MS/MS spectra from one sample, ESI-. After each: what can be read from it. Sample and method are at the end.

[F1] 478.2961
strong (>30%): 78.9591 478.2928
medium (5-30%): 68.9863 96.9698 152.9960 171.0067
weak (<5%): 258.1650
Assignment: Ion C23H45NO7P-, likely [M-H]- of C23H46NO7P; structure open. Likely class: Glycerophospholipids. Estimated probability 0.97. Energy setting: 27.5.
Structure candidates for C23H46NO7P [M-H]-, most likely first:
GP-NAE 18:1, CCCCCCCCC=CCCCCCCCC(=O)NCCOP(=O)(O)OCC(O)CO: 0.49
CCCCCCCCC=CCCCCCCCC(=O)C(CN)OP(=O)(O)OCC(O)CO: 0.08
something else: 0.43
Fragment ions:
m/z 78.9591 O3P-
m/z 96.9698 H2O4P-
m/z 152.9960 C3H6O5P-
m/z 171.0067 C3H8O6P-
m/z 478.2928 C23H45NO7P- (precursor)

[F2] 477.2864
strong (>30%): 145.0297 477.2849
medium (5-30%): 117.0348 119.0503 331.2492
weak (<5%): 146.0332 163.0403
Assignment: Ion C27H41O7-, likely [M-H]- of C27H42O7; structure open. Likely class: Cinnamic acids and derivatives. Estimated probability 0.99. Energy setting: 27.5.
Structure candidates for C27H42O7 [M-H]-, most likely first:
O=C(C=Cc1ccc(O)cc1)OCCCCCCCCCCCCCCC(=O)OCC(O)CO (in silico): 0.15
something else: 0.85
Fragment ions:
m/z 117.0348 C8H5O-
m/z 119.0503 C8H7O-
m/z 145.0297 C9H5O2-
m/z 163.0403 C9H7O3-
m/z 331.2492 C18H35O5- (C9H6O2 lost)
m/z 477.2849 C27H41O7- (precursor)

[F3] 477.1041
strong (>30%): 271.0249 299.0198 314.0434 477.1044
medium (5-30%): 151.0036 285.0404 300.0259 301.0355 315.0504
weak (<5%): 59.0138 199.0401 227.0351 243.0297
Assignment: Neutral formula C22H22O12 ([M-H]-); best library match Rhamnetin 3-galactoside, SMILES COc1cc(O)c2c(=O)c(OC3OC(CO)C(O)C(O)C3O)c(-c3ccc(O)c(O)c3)oc2c1. Isomers are not excluded. Compound class: Flavonoids. Energy setting: 27.5.
Fragment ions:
m/z 199.0401 C12H7O3-
m/z 227.0351 C13H7O4-
m/z 243.0297 C13H7O5-
m/z 285.0404 C15H9O6- (C7H12O6 lost)
m/z 314.0434 C16H10O7-•
m/z 315.0504 C16H11O7- (C6H10O5 lost)
m/z 477.1044 C22H21O12- (precursor)

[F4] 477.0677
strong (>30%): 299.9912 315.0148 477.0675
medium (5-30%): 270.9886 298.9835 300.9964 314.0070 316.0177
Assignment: Ion C21H17O13-, likely [M-H]- of C21H18O13; structure open. Estimated probability 0.99. Energy setting: 27.5.
Structure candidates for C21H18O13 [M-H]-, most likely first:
Stachyanthuside A, COc1c(O)cc2c(=O)oc3c(O)c(OC4OC(CO)C(O)C(O)C4O)cc4c(=O)oc1c2c34: 0.07
COc1c(O)cc2c(=O)oc3c(OC4OC(CO)C(O)C(O)C4O)c(O)cc4c(=O)oc1c2c34 (in silico): 0.06
something else: 0.87

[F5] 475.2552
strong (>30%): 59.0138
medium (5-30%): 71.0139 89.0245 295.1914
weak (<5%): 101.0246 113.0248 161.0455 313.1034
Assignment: The ion is C23H39O10-. Estimated probability 0.99. Energy setting: 27.5.
Fragment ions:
m/z 59.0138 C2H3O2-
m/z 71.0139 C3H3O2-
m/z 89.0245 C3H5O3-
m/z 101.0246 C4H5O3-
m/z 161.0455 C6H9O5-
m/z 295.1914 C17H27O4- (C6H12O6 lost)

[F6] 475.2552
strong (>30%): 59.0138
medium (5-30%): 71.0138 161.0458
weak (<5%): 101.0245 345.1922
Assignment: The ion is C23H39O10-. Estimated probability 0.99. Energy setting: 27.5.
Fragment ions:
m/z 59.0138 C2H3O2-
m/z 71.0138 C3H3O2-
m/z 101.0245 C4H5O3-
m/z 161.0458 C6H9O5-

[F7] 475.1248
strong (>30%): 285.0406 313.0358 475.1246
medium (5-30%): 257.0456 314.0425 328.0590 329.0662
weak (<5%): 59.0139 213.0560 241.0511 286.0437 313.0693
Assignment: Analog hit: Purifolinin | COc1cc(O)c2c(=O)c(OC3OC(C)C(O)C(O)C3O)c(-c3ccc(O)c(O)c3)oc2c1O | [M-H]- | delta -1.9793 | +CH2 -O. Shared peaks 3, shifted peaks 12. Formula C23H24O11, [M-H]-. The scaffold is a hypothesis. Energy setting: 27.5.
Fragment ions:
m/z 213.0560 C13H9O3-
m/z 241.0511 C14H9O4-
m/z 257.0456 C14H9O5-
m/z 285.0406 C15H9O6- (C8H14O5 lost)
m/z 313.0358 C16H9O7- (C7H14O4 lost)
m/z 314.0425 C16H10O7-•
m/z 328.0590 C17H12O7-•
m/z 329.0662 C17H13O7- (C6H10O4 lost)
m/z 475.1246 C23H23O11- (precursor)

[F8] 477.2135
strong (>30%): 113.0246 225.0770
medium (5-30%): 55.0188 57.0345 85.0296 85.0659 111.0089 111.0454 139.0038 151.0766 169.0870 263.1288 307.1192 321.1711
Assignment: Best ion formula, uncertain: C25H33O9-. Estimated probability 0.83. Energy setting: 27.5.
Fragment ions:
m/z 55.0188 C3H3O-
m/z 57.0345 C3H5O-
m/z 85.0296 C4H5O2-
m/z 85.0659 C5H9O-
m/z 111.0089 C5H3O3-
m/z 111.0454 C6H7O2-
m/z 113.0246 C5H5O3-
m/z 151.0766 C9H11O2-
m/z 169.0870 C9H13O3-
m/z 225.0770 C11H13O5-
m/z 263.1288 C15H19O4-
m/z 307.1192 C16H19O6- (C9H14O3 lost)
m/z 321.1711 C18H25O5- (C7H8O4 lost)

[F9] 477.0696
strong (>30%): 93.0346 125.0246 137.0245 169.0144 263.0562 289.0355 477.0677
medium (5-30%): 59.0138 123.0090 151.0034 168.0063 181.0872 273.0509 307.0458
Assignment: Putatively 3,5-Di-O-galloylshikimic acid (C21H18O13, [M-H]-): O(C(=O)c1cc(O)c(O)c(O)c1)C1CC(C(=O)O)=CC(OC(=O)c2cc(O)c(O)c(O)c2)C1O. (Benzene and substituted derivatives). Energy setting: 27.5.
Fragment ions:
m/z 93.0346 C6H5O-
m/z 125.0246 C6H5O3- (*c1cc(O)c(O)c(O)c1)
m/z 137.0245 C7H5O3-
m/z 168.0063 C7H4O5-•
m/z 169.0144 C7H5O5- gallate
m/z 263.0562 C13H11O6-
m/z 289.0355 C14H9O7- (C7H8O6 lost)
m/z 307.0458 C14H11O8- (C7H6O5 lost)
m/z 477.0677 C21H17O13- (precursor)

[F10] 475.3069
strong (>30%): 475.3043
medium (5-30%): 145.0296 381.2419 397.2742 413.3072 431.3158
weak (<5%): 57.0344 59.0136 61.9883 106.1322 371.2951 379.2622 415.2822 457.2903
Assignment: The ion is C28H43O6-. Estimated probability 0.98. Energy setting: 27.5.
Fragment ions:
m/z 57.0344 C3H5O-
m/z 59.0136 C2H3O2-
m/z 145.0296 C9H5O2-
m/z 371.2951 C25H39O2- (C3H4O4 lost)
m/z 397.2742 C26H37O3- (C2H6O3 lost)
m/z 413.3072 C27H41O3- (CH2O3 lost)
m/z 431.3158 C27H43O4- (CO2 lost)
m/z 475.3043 C28H43O6- (precursor)

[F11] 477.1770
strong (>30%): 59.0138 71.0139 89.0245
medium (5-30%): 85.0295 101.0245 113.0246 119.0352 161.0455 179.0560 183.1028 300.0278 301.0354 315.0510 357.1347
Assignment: Ion C24H29O10-, likely [M-H]- of C24H30O10; structure open. Estimated probability 0.83. Energy setting: 27.5.
Fragment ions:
m/z 59.0138 C2H3O2-
m/z 71.0139 C3H3O2-
m/z 85.0295 C4H5O2-
m/z 89.0245 C3H5O3-
m/z 101.0245 C4H5O3-
m/z 113.0246 C5H5O3-
m/z 119.0352 C4H7O4-
m/z 161.0455 C6H9O5-
m/z 179.0560 C6H11O6-
m/z 183.1028 C10H15O3-
m/z 300.0278 C15H8O7-•
m/z 301.0354 C15H9O7- (C9H20O3 lost)
m/z 315.0510 C16H11O7- (C8H18O3 lost)
m/z 357.1347 C20H21O6- (C4H8O4 lost)

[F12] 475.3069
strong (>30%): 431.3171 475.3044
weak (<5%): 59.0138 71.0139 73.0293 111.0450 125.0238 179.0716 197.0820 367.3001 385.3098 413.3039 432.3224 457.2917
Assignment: The ion is C28H43O6-. Likely class: Steroids and steroid derivatives. Estimated probability 1.00. Energy setting: 27.5.
Fragment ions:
m/z 59.0138 C2H3O2-
m/z 71.0139 C3H3O2-
m/z 431.3171 C27H43O4- (CO2 lost)
m/z 475.3044 C28H43O6- (precursor)

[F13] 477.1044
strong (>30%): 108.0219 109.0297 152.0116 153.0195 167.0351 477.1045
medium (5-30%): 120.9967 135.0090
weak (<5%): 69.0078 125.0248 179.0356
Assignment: Ion C22H21O12-, likely [M-H]- of C22H22O12; structure open. Estimated probability 0.92. Energy setting: 27.5.
Fragment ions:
m/z 108.0219 C6H4O2-•
m/z 109.0297 C6H5O2-
m/z 152.0116 C7H4O4-•
m/z 153.0195 C7H5O4-
m/z 167.0351 C8H7O4-
m/z 179.0356 C9H7O4-
m/z 477.1045 C22H21O12- (precursor)

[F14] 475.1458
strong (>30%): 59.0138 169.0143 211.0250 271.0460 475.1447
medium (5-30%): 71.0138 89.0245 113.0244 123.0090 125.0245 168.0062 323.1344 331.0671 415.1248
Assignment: The ion is C20H27O13-. Estimated probability 1.00. Energy setting: 27.5.
Fragment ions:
m/z 59.0138 C2H3O2-
m/z 71.0138 C3H3O2-
m/z 89.0245 C3H5O3-
m/z 113.0244 C5H5O3-
m/z 125.0245 C6H5O3-
m/z 168.0062 C7H4O5-•
m/z 169.0143 C7H5O5-
m/z 211.0250 C9H7O6-
m/z 271.0460 C11H11O8-
m/z 323.1344 C13H23O9- (C7H4O4 lost)
m/z 331.0671 C13H15O10- (C7H12O3 lost)
m/z 415.1248 C18H23O11- (C2H4O2 lost)
m/z 475.1447 C20H27O13- (precursor)

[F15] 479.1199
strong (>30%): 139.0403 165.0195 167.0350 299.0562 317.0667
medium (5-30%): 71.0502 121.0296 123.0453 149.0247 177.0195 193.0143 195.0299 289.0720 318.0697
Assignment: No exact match. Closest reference: Taxifolin 7-glucoside, O=C1c2c(O)cc(OC3OC(CO)C(O)C(O)C3O)cc2OC(c2ccc(O)c(O)c2)C1O ([M-H]- 465.1038), shifted by +14.0157 (+CH2). 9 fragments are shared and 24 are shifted. So [M-H]- of C22H24O12. Suggests one more CH2 (methylated form or homolog). Energy setting: 27.5.
Fragment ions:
m/z 71.0502 C4H7O-
m/z 121.0296 C7H5O2-
m/z 123.0453 C7H7O2-
m/z 139.0403 C7H7O3-
m/z 149.0247 C8H5O3-
m/z 165.0195 C8H5O4-
m/z 167.0350 C8H7O4-
m/z 177.0195 C9H5O4-
m/z 193.0143 C9H5O5-
m/z 195.0299 C9H7O5-
m/z 289.0720 C15H13O6- (C7H10O6 lost)
m/z 299.0562 C16H11O6- (C6H12O6 lost)
m/z 317.0667 C16H13O7- (C6H10O5 lost)

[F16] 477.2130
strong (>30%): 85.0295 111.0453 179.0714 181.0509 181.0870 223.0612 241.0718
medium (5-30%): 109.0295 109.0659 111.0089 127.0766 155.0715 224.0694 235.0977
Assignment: Ion C25H33O9-, likely [M-H]- of C25H34O9; structure open. Estimated probability 0.98. Energy setting: 27.5.
Fragment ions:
m/z 85.0295 C4H5O2-
m/z 109.0295 C6H5O2-
m/z 109.0659 C7H9O-
m/z 111.0089 C5H3O3-
m/z 111.0453 C6H7O2-
m/z 127.0766 C7H11O2-
m/z 155.0715 C8H11O3-
m/z 179.0714 C10H11O3-
m/z 181.0509 C9H9O4-
m/z 181.0870 C10H13O3-
m/z 223.0612 C11H11O5-
m/z 224.0694 C11H12O5-•
m/z 235.0977 C13H15O4-
m/z 241.0718 C11H13O6-

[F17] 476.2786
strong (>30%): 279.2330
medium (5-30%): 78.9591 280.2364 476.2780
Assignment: [M-H]- of LPE 18:2, C23H44NO7P (rule-based lipid annotation). The chain is known only by its carbons and double bonds. Energy setting: 27.5.
Fragment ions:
m/z 78.9591 O3P-
m/z 279.2330 C18H31O2- (C5H12NO5P lost)
m/z 476.2780 C23H43NO7P- (precursor)

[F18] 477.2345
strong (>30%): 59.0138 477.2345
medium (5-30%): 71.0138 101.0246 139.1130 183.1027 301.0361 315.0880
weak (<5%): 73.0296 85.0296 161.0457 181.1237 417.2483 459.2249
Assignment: The ion is C22H37O11-. Estimated probability 0.96. Energy setting: 27.5.
Fragment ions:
m/z 59.0138 C2H3O2-
m/z 71.0138 C3H3O2-
m/z 73.0296 C3H5O2-
m/z 101.0246 C4H5O3-
m/z 139.1130 C9H15O-
m/z 161.0457 C6H9O5-
m/z 181.1237 C11H17O2-
m/z 183.1027 C10H15O3-
m/z 459.2249 C22H35O10- (H2O lost)
m/z 477.2345 C22H37O11- (precursor)

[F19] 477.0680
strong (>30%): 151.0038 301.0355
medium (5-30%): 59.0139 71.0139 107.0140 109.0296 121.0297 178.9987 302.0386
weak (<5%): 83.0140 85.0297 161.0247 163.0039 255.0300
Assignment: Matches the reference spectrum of Quercetin-3-O-glucuronide. Formula C21H18O13, ion [M-H]-, structure C1(O)C(C(=O)O)OC(Oc2c(-c3ccc(O)c(O)c3)oc3cc(O)cc(O)c3c2=O)C(O)C1O. A positional isomer or stereoisomer could give the same spectrum. (Phenylpropanoids and polyketides > Flavonoids). Energy setting: 27.5.
Fragment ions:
m/z 59.0139 C2H3O2-
m/z 71.0139 C3H3O2-
m/z 83.0140 C4H3O2-
m/z 85.0297 C4H5O2-
m/z 109.0296 C6H5O2-
m/z 121.0297 C7H5O2-
m/z 301.0355 C15H9O7- (C6H8O6 lost)

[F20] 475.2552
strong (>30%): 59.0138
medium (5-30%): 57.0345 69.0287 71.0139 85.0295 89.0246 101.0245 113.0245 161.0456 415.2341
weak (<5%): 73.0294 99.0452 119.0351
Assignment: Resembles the [M+CH3COO]- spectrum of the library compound (CC(O)C=CC1C(C)C(OC2OC(CO)C(O)C(O)C2O)C(O)CC1(C)C, m/z 449.2392); the precursor differs by +C2H2. 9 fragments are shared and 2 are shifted. So [M+CH3COO]- of C21H36O8. Treat the relationship as a lead only. Energy setting: 27.5.
Fragment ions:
m/z 59.0138 C2H3O2-
m/z 71.0139 C3H3O2-
m/z 73.0294 C3H5O2-
m/z 85.0295 C4H5O2-
m/z 89.0246 C3H5O3-
m/z 99.0452 C5H7O2-
m/z 101.0245 C4H5O3-
m/z 113.0245 C5H5O3-
m/z 161.0456 C6H9O5-
m/z 415.2341 C21H35O8- (C2H4O2 lost)

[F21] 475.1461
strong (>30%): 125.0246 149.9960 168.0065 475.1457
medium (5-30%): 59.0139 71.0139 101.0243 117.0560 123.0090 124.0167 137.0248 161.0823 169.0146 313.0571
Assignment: The ion is C20H27O13-. Estimated probability 1.00. Energy setting: 27.5.
Fragment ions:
m/z 59.0139 C2H3O2-
m/z 71.0139 C3H3O2-
m/z 101.0243 C4H5O3-
m/z 117.0560 C5H9O3-
m/z 124.0167 C6H4O3-•
m/z 125.0246 C6H5O3-
m/z 137.0248 C7H5O3-
m/z 161.0823 C7H13O4-
m/z 168.0065 C7H4O5-•
m/z 169.0146 C7H5O5-
m/z 313.0571 C13H13O9- (C7H14O4 lost)
m/z 475.1457 C20H27O13- (precursor)

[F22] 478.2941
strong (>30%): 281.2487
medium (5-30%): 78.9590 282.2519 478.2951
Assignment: Level 3: LPE 18:1 | C23H46NO7P | [M-H]-. Energy setting: 27.5.
Fragment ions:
m/z 78.9590 O3P-
m/z 281.2487 C18H33O2- (C5H12NO5P lost)
m/z 478.2951 C23H45NO7P- (precursor)

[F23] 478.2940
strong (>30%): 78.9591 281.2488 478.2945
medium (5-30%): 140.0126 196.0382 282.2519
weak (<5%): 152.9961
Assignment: Lipid: LPE 18:1 (C23H46NO7P, [M-H]-). Energy setting: 27.5.
Fragment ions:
m/z 78.9591 O3P-
m/z 140.0126 C2H7NO4P-
m/z 152.9961 C3H6O5P-
m/z 196.0382 C5H11NO5P-
m/z 281.2488 C18H33O2- (C5H12NO5P lost)
m/z 478.2945 C23H45NO7P- (precursor)

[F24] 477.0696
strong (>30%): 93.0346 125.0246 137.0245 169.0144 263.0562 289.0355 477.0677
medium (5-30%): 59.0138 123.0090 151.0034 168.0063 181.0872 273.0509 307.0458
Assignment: Putatively 3,5-Di-O-galloylshikimic acid (C21H18O13, [M-H]-): O=C(O)C1=CC(OC(=O)c2cc(O)c(O)c(O)c2)C(O)C(OC(=O)c2cc(O)c(O)c(O)c2)C1 Regioisomers cannot be ruled out by MS2. Compound class: Benzenoids / Benzene and substituted derivatives. Energy setting: 27.5.
Fragment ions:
m/z 93.0346 C6H5O-
m/z 125.0246 C6H5O3- (*c1cc(O)c(O)c(O)c1)
m/z 137.0245 C7H5O3-
m/z 168.0063 C7H4O5-•
m/z 169.0144 C7H5O5- gallate
m/z 263.0562 C13H11O6-
m/z 289.0355 C14H9O7- (C7H8O6 lost)
m/z 307.0458 C14H11O8- (C7H6O5 lost)
m/z 477.0677 C21H17O13- (precursor)

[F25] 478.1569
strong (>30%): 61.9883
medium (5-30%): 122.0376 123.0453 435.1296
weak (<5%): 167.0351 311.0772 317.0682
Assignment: Formula only (level 4): ion C19H28NO13-; adduct uncertain. Energy setting: 27.5.
Fragment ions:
m/z 123.0453 C7H7O2-
m/z 167.0351 C8H7O4-
m/z 311.0772 C14H15O8- (C5H13NO5 lost)

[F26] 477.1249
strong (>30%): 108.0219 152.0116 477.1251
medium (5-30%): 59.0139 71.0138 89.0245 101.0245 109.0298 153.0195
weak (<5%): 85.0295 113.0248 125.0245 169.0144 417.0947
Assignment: Ion C19H25O14-, likely [M-H]- of C19H26O14; structure open. Likely class: Organooxygen compounds. Estimated probability 0.98. Energy setting: 27.5.
Structure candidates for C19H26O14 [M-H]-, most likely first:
O=C(O)c1cc(OC2OC(CO)C(O)C(O)C2OC2OC(CO)C(O)C(O)C2O)ccc1O (in silico): 0.12
something else: 0.88
Fragment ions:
m/z 59.0139 C2H3O2-
m/z 71.0138 C3H3O2-
m/z 85.0295 C4H5O2-
m/z 89.0245 C3H5O3-
m/z 101.0245 C4H5O3-
m/z 108.0219 C6H4O2-•
m/z 109.0298 C6H5O2-
m/z 113.0248 C5H5O3-
m/z 125.0245 C6H5O3-
m/z 152.0116 C7H4O4-•
m/z 153.0195 C7H5O4-
m/z 169.0144 C7H5O5-
m/z 477.1251 C19H25O14- (precursor)

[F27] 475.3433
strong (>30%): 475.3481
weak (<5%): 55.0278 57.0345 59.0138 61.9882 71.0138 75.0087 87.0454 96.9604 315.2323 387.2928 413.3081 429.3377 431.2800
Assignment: Unassigned. Energy setting: 27.5.

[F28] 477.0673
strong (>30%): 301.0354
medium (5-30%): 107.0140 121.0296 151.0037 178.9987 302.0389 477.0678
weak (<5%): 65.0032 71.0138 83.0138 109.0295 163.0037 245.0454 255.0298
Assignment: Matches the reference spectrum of Quercetin-3-O-glucuronide. Formula C21H18O13, ion [M-H]-, structure O=C(O)C1OC(Oc2c(-c3ccc(O)c(O)c3)oc3cc(O)cc(O)c3c2=O)C(O)C(O)C1O. Regioisomers cannot be ruled out by MS2. Compound class: Flavonoids. Energy setting: 27.5.
Fragment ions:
m/z 65.0032 C4HO-
m/z 71.0138 C3H3O2-
m/z 83.0138 C4H3O2-
m/z 109.0295 C6H5O2-
m/z 121.0296 C7H5O2-
m/z 245.0454 C13H9O5-
m/z 301.0354 C15H9O7- (C6H8O6 lost)
m/z 477.0678 C21H17O13- (precursor)

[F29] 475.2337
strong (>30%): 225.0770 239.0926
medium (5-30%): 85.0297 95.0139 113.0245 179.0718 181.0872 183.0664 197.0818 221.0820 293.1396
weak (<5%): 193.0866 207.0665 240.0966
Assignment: Ion C26H35O8-, likely [M-H]- of C26H36O8; structure open. Estimated probability 0.98. Energy setting: 27.5.
Fragment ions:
m/z 85.0297 C4H5O2-
m/z 95.0139 C5H3O2-
m/z 113.0245 C5H5O3-
m/z 179.0718 C10H11O3-
m/z 181.0872 C10H13O3-
m/z 183.0664 C9H11O4-
m/z 193.0866 C11H13O3-
m/z 197.0818 C10H13O4-
m/z 207.0665 C11H11O4-
m/z 221.0820 C12H13O4-
m/z 225.0770 C11H13O5-
m/z 239.0926 C12H15O5-
m/z 293.1396 C16H21O5- (C10H14O3 lost)

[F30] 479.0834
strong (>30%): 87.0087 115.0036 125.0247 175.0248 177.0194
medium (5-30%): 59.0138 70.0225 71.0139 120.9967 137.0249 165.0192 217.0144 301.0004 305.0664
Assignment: Ion C21H19O13-, likely [M-H]- of C21H20O13; structure open. Estimated probability 0.93. Energy setting: 27.5.
Fragment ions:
m/z 59.0138 C2H3O2-
m/z 71.0139 C3H3O2-
m/z 87.0087 C3H3O3-
m/z 115.0036 C4H3O4-
m/z 125.0247 C6H5O3-
m/z 137.0249 C7H5O3-
m/z 165.0192 C8H5O4-
m/z 175.0248 C6H7O6-
m/z 177.0194 C9H5O4-
m/z 305.0664 C15H13O7- (C6H6O6 lost)

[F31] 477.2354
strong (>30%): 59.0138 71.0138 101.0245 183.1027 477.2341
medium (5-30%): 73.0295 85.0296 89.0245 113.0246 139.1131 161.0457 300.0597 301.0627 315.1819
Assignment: The ion is C22H37O11-. Estimated probability 0.96. Energy setting: 27.5.
Fragment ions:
m/z 59.0138 C2H3O2-
m/z 71.0138 C3H3O2-
m/z 73.0295 C3H5O2-
m/z 85.0296 C4H5O2-
m/z 89.0245 C3H5O3-
m/z 101.0245 C4H5O3-
m/z 113.0246 C5H5O3-
m/z 139.1131 C9H15O-
m/z 161.0457 C6H9O5-
m/z 183.1027 C10H15O3-
m/z 315.1819 C16H27O6- (C6H10O5 lost)
m/z 477.2341 C22H37O11- (precursor)

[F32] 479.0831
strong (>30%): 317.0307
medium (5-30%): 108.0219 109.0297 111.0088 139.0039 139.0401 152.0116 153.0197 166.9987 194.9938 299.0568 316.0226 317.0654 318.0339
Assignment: Ion C21H19O13-, likely [M-H]- of C21H20O13; structure open. Likely class: Flavonoids. Estimated probability 1.00. Energy setting: 27.5.
Fragment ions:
m/z 108.0219 C6H4O2-•
m/z 109.0297 C6H5O2-
m/z 111.0088 C5H3O3-
m/z 139.0401 C7H7O3-
m/z 153.0197 C7H5O4-
m/z 299.0568 C16H11O6- (C5H8O7 lost)
m/z 317.0307 C15H9O8- (C6H10O5 lost)

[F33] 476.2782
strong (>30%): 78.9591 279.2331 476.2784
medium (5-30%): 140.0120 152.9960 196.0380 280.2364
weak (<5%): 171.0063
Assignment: LPE 18:2, C23H44NO7P, [M-H]-; lysophosphatidylethanolamine by its class-specific fragments. Energy setting: 27.5.
Fragment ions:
m/z 78.9591 O3P-
m/z 140.0120 C2H7NO4P-
m/z 152.9960 C3H6O5P-
m/z 171.0063 C3H8O6P-
m/z 196.0380 C5H11NO5P-
m/z 279.2331 C18H31O2- (C5H12NO5P lost)
m/z 476.2784 C23H43NO7P- (precursor)

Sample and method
Organism listed for the study: Callistemon rigidus
Instrument: Q Exactive
Study: Reference metabolome of Callistemon rigidus, several tissues, redundant spectra removed
